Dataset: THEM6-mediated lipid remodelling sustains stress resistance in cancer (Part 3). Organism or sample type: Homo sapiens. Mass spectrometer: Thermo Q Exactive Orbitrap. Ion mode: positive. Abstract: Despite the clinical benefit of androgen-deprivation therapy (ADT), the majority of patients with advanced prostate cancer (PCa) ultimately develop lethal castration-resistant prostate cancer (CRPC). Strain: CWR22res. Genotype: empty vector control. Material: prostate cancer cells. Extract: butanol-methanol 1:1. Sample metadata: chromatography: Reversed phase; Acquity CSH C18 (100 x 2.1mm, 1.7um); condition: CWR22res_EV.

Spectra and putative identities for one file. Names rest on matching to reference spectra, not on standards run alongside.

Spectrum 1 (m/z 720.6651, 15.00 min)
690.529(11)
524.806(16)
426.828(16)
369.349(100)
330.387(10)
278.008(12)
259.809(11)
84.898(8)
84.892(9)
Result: Fragments are those of a cholesteryl ester. Mass fits CE 22:3, C49H82O2, as [M+NH4]+. Double-bond position and branching are not determined.

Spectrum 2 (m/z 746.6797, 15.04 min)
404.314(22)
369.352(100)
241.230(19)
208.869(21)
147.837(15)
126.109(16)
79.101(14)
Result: CE 24:4, C51H84O2, [M+NH4]+; cholesteryl ester by its class-specific fragments.

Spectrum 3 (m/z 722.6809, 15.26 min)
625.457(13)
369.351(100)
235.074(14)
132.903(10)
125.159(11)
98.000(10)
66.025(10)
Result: Level 3: CE 22:2 | C49H84O2 | [M+NH4]+.

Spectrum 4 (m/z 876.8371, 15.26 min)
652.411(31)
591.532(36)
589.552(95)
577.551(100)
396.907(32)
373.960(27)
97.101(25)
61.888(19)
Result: Ion C56H110NO5+, likely [M+NH4]+ of C56H106O5; structure open. Class: Glycerolipids.

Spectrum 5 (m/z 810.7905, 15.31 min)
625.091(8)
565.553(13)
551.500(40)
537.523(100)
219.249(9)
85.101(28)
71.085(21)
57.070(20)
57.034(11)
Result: Level 3: C51H100O5 | [M+NH4]+ | TG O-48:0 or isomer. Compound class: ether triacylglycerol.

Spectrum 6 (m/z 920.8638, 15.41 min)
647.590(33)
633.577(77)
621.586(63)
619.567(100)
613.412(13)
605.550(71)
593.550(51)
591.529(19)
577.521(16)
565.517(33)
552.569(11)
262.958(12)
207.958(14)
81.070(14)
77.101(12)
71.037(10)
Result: Lipid: TG 55:1 (C58H110O6, [M+NH4]+). Sum composition; the individual chains are not resolved.

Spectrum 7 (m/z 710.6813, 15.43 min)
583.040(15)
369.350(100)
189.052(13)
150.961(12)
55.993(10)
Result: Level 3: CE 21:1 | C48H84O2 | [M+NH4]+.

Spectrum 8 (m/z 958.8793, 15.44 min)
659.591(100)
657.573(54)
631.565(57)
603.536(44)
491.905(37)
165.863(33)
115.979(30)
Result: Level 3: TG 58:3 | C61H112O6 | [M+NH4]+.

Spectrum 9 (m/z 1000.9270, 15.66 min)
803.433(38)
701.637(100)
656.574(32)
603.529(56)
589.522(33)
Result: Level 3: TG 61:3 | C64H118O6 | [M+NH4]+. Only the total of carbons and double bonds is known.

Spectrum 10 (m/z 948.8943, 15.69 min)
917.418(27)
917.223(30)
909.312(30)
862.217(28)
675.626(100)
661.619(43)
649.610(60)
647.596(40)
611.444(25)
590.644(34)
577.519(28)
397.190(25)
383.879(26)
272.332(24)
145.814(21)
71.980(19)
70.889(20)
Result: Lipid: TG 57:1 (C60H114O6, [M+NH4]+).

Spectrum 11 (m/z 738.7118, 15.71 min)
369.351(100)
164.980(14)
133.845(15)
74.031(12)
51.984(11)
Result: Level 3: CE 23:1 | C50H88O2 | [M+NH4]+. The chain is known only by its carbons and double bonds.

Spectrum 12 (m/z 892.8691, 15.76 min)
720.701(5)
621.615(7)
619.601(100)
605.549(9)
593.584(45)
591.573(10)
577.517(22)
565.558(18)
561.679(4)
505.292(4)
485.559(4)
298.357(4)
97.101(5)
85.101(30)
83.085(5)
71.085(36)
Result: Best ion formula, uncertain: C57H114NO5+.

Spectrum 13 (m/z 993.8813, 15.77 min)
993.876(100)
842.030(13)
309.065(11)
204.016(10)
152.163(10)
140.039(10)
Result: Not annotated.

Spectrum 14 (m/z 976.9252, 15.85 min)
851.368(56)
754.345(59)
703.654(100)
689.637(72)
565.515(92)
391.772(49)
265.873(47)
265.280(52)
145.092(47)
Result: triacylglycerol; TG 59:1; C62H118O6; [M+NH4]+. Only the total of carbons and double bonds is known.

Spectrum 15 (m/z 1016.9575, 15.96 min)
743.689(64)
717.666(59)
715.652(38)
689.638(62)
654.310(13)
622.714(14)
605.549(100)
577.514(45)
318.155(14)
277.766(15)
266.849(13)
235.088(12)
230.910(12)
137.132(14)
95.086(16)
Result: Level 3: TG 62:2 | C65H122O6 | [M+NH4]+. Sum composition; the individual chains are not resolved.

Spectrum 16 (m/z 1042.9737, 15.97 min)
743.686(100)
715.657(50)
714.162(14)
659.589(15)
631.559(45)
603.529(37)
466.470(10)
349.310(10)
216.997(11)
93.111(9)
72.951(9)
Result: Ion C67H128NO6+, likely [M+NH4]+ of C67H124O6; structure open. Class: Glycerolipids.

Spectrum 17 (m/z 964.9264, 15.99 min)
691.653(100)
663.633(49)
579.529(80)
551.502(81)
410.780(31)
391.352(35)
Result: Lipid: TG 58:0 (C61H118O6, [M+NH4]+).

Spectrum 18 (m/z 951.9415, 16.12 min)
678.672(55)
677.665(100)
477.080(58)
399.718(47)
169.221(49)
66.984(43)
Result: Unassigned.

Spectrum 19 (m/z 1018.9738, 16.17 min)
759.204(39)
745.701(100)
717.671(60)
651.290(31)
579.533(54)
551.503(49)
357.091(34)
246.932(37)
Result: Ion C65H128NO6+, likely [M+NH4]+ of C65H124O6; structure open. Class: Glycerolipids.

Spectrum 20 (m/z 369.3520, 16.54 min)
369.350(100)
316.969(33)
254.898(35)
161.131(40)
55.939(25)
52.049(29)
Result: Unassigned.

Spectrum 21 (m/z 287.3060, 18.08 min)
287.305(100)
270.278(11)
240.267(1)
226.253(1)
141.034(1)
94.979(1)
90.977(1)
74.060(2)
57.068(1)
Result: Best ion formula, uncertain: C17H39N2O+.
